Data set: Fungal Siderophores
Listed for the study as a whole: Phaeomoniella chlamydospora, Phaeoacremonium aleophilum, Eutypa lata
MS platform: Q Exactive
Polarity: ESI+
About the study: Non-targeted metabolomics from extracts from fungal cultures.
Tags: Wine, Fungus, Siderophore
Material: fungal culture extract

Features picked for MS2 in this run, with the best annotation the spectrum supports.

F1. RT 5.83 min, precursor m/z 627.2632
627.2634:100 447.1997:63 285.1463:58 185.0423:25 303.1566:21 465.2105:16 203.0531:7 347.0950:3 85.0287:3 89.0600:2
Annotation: Ion C28H44NaO14+, likely [M+Na]+ of C28H44O14; structure open.
Peak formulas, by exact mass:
- 85.0287 C4H5O2+
- 185.0423 C6H10NaO5+
- 203.0531 C6H12NaO6+
- 285.1463 C16H22NaO3+
- 303.1566 C16H24NaO4+
- 347.0950 C12H20NaO10+
- 447.1997 C22H32NaO8+
- 465.2105 C22H34NaO9+
- 627.2634 C28H44NaO14+ (precursor)

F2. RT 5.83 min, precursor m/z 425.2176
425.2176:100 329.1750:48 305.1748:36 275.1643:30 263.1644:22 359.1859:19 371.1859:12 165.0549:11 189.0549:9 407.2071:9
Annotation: The ion is C22H33O8+.
Peak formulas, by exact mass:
- 165.0549 C9H9O3+
- 189.0549 C11H9O3+
- 263.1644 C16H23O3+
- 275.1643 C17H23O3+
- 305.1748 C18H25O4+
- 329.1750 C20H25O4+
- 359.1859 C21H27O5+
- 371.1859 C22H27O5+
- 407.2071 C22H31O7+
- 425.2176 C22H33O8+ (precursor)

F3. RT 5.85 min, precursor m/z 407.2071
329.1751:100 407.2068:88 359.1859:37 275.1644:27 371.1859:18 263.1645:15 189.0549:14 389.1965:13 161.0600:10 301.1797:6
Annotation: The ion is C22H31O7+.
Peak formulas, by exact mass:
- 161.0600 C10H9O2+
- 189.0549 C11H9O3+
- 263.1645 C16H23O3+
- 275.1644 C17H23O3+
- 301.1797 C19H25O3+
- 329.1751 C20H25O4+
- 359.1859 C21H27O5+
- 371.1859 C22H27O5+
- 389.1965 C22H29O6+
- 407.2068 C22H31O7+ (precursor)

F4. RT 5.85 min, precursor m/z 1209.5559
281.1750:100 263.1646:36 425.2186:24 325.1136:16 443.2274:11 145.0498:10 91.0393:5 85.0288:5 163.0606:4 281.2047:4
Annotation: The ion is C56H89O28+.
Peak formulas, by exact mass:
- 85.0288 C4H5O2+
- 91.0393 C3H7O3+
- 145.0498 C6H9O4+
- 163.0606 C6H11O5+
- 263.1646 C16H23O3+
- 281.1750 C16H25O4+
- 325.1136 C12H21O10+
- 425.2186 C22H33O8+
- 443.2274 C22H35O9+

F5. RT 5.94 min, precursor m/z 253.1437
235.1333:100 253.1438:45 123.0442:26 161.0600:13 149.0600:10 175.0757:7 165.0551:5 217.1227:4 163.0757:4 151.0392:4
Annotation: Ion C14H21O4+, likely [M+H]+ of C14H20O4; structure open. Class: Benzene and substituted derivatives.
Structure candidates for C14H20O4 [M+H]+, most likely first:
- 2-heptyl-4,6-dihydroxybenzoic acid, CCCCCCCc1cc(O)cc(O)c1C(=O)O (in silico), p=0.20
- 2,4-dihydroxy-6-(5-methylhexyl)benzoic acid, CC(C)CCCCc1cc(O)cc(O)c1C(=O)O, p=0.04
- 2,4-dihydroxy-5-(5-methylhexyl)benzoic acid, CC(C)CCCCc1cc(C(=O)O)c(O)cc1O, p=0.03
- not listed, p=0.73
Peak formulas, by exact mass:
- 123.0442 C7H7O2+
- 149.0600 C9H9O2+
- 165.0551 C9H9O3+
- 175.0757 C11H11O2+
- 217.1227 C14H17O2+
- 235.1333 C14H19O3+
- 253.1438 C14H21O4+ (precursor)

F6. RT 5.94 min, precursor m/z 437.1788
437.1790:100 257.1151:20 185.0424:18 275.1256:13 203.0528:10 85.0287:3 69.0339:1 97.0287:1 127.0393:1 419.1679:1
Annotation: Ion C20H30NaO9+, likely [M+Na]+ of C20H30O9; structure open.
Peak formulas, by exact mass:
- 69.0339 C4H5O+
- 85.0287 C4H5O2+
- 97.0287 C5H5O2+
- 185.0424 C6H10NaO5+
- 203.0528 C6H12NaO6+
- 257.1151 C14H18NaO3+
- 275.1256 C14H20NaO4+
- 437.1790 C20H30NaO9+ (precursor)

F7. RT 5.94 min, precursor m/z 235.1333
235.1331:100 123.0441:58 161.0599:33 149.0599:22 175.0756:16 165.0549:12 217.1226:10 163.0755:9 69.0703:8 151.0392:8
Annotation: The ion is C14H19O3+.
Peak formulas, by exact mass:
- 69.0703 C5H9+
- 123.0441 C7H7O2+
- 149.0599 C9H9O2+
- 151.0392 C8H7O3+
- 161.0599 C10H9O2+
- 163.0755 C10H11O2+
- 165.0549 C9H9O3+
- 175.0756 C11H11O2+
- 217.1226 C14H17O2+
- 235.1331 C14H19O3+ (precursor)

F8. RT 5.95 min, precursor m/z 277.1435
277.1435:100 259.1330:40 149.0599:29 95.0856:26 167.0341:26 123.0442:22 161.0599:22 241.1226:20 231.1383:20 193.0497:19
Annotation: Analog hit: 6,8-dihydroxy-3-(10-hydroxyundecyl)-3,4-dihydroisochromen-1-one | CC(O)CCCCCCCCCC1Cc2cc(O)cc(O)c2C(=O)O1 | [M+H-H2O]+ | delta -56.0626 | -C4H8. Ion formula C16H21O4+. Treat the relationship as a lead only.
Peak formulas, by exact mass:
- 95.0856 C7H11+
- 123.0442 C7H7O2+
- 149.0599 C9H9O2+
- 161.0599 C10H9O2+
- 167.0341 C8H7O4+
- 193.0497 C10H9O4+
- 231.1383 C15H19O2+
- 241.1226 C16H17O2+
- 259.1330 C16H19O3+
- 277.1435 C16H21O4+ (precursor)

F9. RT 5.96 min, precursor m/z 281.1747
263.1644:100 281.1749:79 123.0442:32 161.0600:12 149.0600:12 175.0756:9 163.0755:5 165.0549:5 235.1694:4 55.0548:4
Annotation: Ion C16H25O4+, likely [M+H]+ of C16H24O4; structure open. Class: Benzene and substituted derivatives.
Structure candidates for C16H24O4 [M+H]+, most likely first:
- 2,4-dihydroxy-6-nonylbenzoic acid, CCCCCCCCCc1cc(O)cc(O)c1C(=O)O (in silico), p=0.15
- 2,3-dihydroxy-6-nonylbenzoic acid, CCCCCCCCCc1ccc(O)c(O)c1C(=O)O, p=0.04
- Cytosporone U, CCCCCCCCc1c(O)cc(O)cc1CC(=O)O, p=0.03
- not listed, p=0.78
Peak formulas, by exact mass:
- 123.0442 C7H7O2+
- 149.0600 C9H9O2+
- 163.0755 C10H11O2+
- 165.0549 C9H9O3+
- 263.1644 C16H23O3+
- 281.1749 C16H25O4+ (precursor)

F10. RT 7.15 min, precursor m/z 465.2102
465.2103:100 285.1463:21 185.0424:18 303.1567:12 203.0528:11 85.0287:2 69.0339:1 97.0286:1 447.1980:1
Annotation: Ion C22H34NaO9+, likely [M+Na]+ of C22H34O9; structure open.
Peak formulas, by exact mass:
- 69.0339 C4H5O+
- 85.0287 C4H5O2+
- 185.0424 C6H10NaO5+
- 203.0528 C6H12NaO6+
- 285.1463 C16H22NaO3+
- 303.1567 C16H24NaO4+
- 465.2103 C22H34NaO9+ (precursor)

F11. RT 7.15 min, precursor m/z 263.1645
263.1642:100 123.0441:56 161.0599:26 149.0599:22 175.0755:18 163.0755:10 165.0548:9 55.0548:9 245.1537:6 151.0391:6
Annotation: The ion is C16H23O3+.
Peak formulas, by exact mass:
- 55.0548 C4H7+
- 123.0441 C7H7O2+
- 149.0599 C9H9O2+
- 151.0391 C8H7O3+
- 161.0599 C10H9O2+
- 163.0755 C10H11O2+
- 165.0548 C9H9O3+
- 175.0755 C11H11O2+
- 245.1537 C16H21O2+
- 263.1642 C16H23O3+ (precursor)

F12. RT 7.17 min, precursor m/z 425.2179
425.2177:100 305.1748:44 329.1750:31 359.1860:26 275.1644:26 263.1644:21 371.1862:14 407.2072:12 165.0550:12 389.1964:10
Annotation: The ion is C22H33O8+.
Peak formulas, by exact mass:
- 165.0550 C9H9O3+
- 263.1644 C16H23O3+
- 275.1644 C17H23O3+
- 305.1748 C18H25O4+
- 329.1750 C20H25O4+
- 359.1860 C21H27O5+
- 371.1862 C22H27O5+
- 389.1964 C22H29O6+
- 407.2072 C22H31O7+
- 425.2177 C22H33O8+ (precursor)

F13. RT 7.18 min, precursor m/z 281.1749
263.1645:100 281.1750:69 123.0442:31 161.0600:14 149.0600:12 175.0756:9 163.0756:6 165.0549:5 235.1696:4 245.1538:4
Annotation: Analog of 2-hydroxy-6-nonylbenzoic acid (CCCCCCCCCc1cccc(O)c1C(=O)O); mass difference +15.9949, +O. Formula C16H24O4, [M+H]+. Most simply an extra oxygen (hydroxylated or oxidized form), position undetermined.
Peak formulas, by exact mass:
- 123.0442 C7H7O2+
- 149.0600 C9H9O2+
- 163.0756 C10H11O2+
- 165.0549 C9H9O3+
- 235.1696 C15H23O2+
- 245.1538 C16H21O2+
- 263.1645 C16H23O3+
- 281.1750 C16H25O4+ (precursor)

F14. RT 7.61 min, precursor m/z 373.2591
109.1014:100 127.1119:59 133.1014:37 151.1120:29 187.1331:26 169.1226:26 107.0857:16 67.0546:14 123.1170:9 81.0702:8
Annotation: The ion is C20H37O6+.
Structure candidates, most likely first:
- verbalactone, CCCCCC1CC(O)CC(=O)OC(CCCCC)CC(O)CC(=O)O1 as [M+H]+, p=0.09
- 4-Hydroxy-10-methyl-2-oxecanone, CC1CCCCCC(O)CC(=O)O1 as [2M+H]+, p=0.04
- 4-hydroxy-6-(3-methylbutyl)oxan-2-one, CC(C)CCC1CC(O)CC(=O)O1 as [2M+H]+, p=0.04
- 4-hydroxy-6-pentyloxan-2-one, CCCCCC1CC(O)CC(=O)O1 as [2M+H]+, p=0.03
- not listed, p=0.80
Peak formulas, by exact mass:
- 67.0546 C5H7+
- 81.0702 C6H9+
- 107.0857 C8H11+
- 109.1014 C8H13+
- 123.1170 C9H15+
- 127.1119 C8H15O+
- 151.1120 C10H15O+
- 169.1226 C10H17O2+
- 187.1331 C10H19O3+

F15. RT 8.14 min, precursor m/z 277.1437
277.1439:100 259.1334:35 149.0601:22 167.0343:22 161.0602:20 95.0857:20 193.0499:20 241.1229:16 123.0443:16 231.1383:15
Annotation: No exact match. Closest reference: 6,8-dihydroxy-3-(10-hydroxyundecyl)-3,4-dihydroisochromen-1-one, CC(O)CCCCCCCCCC1Cc2cc(O)cc(O)c2C(=O)O1 ([M+H-H2O]+ 333.2060), shifted by -56.0626 (-C4H8). That gives C16H21O4+. The scaffold is a hypothesis.
Peak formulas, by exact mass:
- 95.0857 C7H11+
- 123.0443 C7H7O2+
- 149.0601 C9H9O2+
- 161.0602 C10H9O2+
- 167.0343 C8H7O4+
- 193.0499 C10H9O4+
- 231.1383 C15H19O2+
- 241.1229 C16H17O2+
- 259.1334 C16H19O3+
- 277.1439 C16H21O4+ (precursor)

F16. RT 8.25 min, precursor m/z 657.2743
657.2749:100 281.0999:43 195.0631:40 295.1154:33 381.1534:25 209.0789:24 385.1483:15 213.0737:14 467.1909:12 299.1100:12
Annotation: Ion C29H46NaO15+, likely [M+Na]+ of C29H46O15; structure open. Class: Carboxylic acids and derivatives.
Structure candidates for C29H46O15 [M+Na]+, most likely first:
- COC(=O)CC(C)OC(=O)CC(C)OC(=O)CC(C)OC(=O)CC(C)OC(=O)CC(C)OC(=O)CC(C)OC(=O)CC(C)O (in silico), p=0.18
- not listed, p=0.82
Peak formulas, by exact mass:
- 195.0631 C8H12NaO4+
- 209.0789 C9H14NaO4+
- 213.0737 C8H14NaO5+
- 281.0999 C12H18NaO6+
- 295.1154 C13H20NaO6+
- 299.1100 C12H20NaO7+
- 381.1534 C17H26NaO8+
- 385.1483 C16H26NaO9+
- 657.2749 C29H46NaO15+ (precursor)

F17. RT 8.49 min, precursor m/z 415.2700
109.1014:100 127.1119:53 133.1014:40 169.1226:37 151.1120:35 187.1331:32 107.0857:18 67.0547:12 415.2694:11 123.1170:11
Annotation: Ion C22H39O7+, likely [M+H]+ of C22H38O7; structure open.
Structure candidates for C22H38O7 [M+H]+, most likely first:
- CCCCCC1CC(O)CC(=O)OC(CCCCC)CC(OC(C)=O)CC(=O)O1 (in silico), p=0.16
- not listed, p=0.84
Peak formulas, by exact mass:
- 67.0547 C5H7+
- 107.0857 C8H11+
- 109.1014 C8H13+
- 123.1170 C9H15+
- 127.1119 C8H15O+
- 151.1120 C10H15O+
- 169.1226 C10H17O2+
- 187.1331 C10H19O3+
- 415.2694 C22H39O7+ (precursor)

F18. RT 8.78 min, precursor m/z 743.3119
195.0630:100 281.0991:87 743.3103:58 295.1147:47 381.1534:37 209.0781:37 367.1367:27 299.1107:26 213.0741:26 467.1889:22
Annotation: Ion C33H52NaO17+, likely [M+Na]+ of C33H52O17; structure open. Class: Carboxylic acids and derivatives.
Structure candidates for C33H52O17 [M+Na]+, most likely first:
- COC(=O)CC(C)OC(=O)CC(C)OC(=O)CC(C)OC(=O)CC(C)OC(=O)CC(C)OC(=O)CC(C)OC(=O)CC(C)OC(=O)CC(C)O (in silico), p=0.16
- not listed, p=0.84
Peak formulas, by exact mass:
- 195.0630 C8H12NaO4+
- 209.0781 C9H14NaO4+
- 213.0741 C8H14NaO5+
- 299.1107 C12H20NaO7+
- 367.1367 C16H24NaO8+
- 381.1534 C17H26NaO8+
- 467.1889 C21H32NaO10+
- 743.3103 C33H52NaO17+ (precursor)

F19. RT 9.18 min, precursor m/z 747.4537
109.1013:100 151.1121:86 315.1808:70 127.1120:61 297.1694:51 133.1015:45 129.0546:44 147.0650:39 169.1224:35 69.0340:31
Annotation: The ion is C38H67O14+.
Peak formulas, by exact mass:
- 69.0340 C4H5O+
- 109.1013 C8H13+
- 127.1120 C8H15O+
- 129.0546 C6H9O3+
- 147.0650 C6H11O4+
- 151.1121 C10H15O+
- 169.1224 C10H17O2+
- 297.1694 C16H25O5+
- 315.1808 C16H27O6+

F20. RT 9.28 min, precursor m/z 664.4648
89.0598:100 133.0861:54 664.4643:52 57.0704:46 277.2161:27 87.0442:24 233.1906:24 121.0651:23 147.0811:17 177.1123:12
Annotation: Ion C34H66NO11+, likely [M+NH4]+ of C34H62O11; structure open.
Structure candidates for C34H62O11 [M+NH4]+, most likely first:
- Oxtoxynol-10, CC(C)(C)CC(C)(C)c1ccc(OCCOCCOCCOCCOCCOCCOCCOCCOCCOCCO)cc1, p=0.48
- CCCCCCCCc1ccc(OCCOCCOCCOCCOCCOCCOCCOCCOCCOCCO)cc1, p=0.10
- not listed, p=0.42
Peak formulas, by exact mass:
- 57.0704 C4H9+
- 87.0442 C4H7O2+
- 89.0598 C4H9O2+
- 121.0651 C8H9O+
- 147.0811 C10H11O+
- 233.1906 C16H25O+
- 277.2161 C18H29O2+
- 664.4643 C34H66NO11+ (precursor)
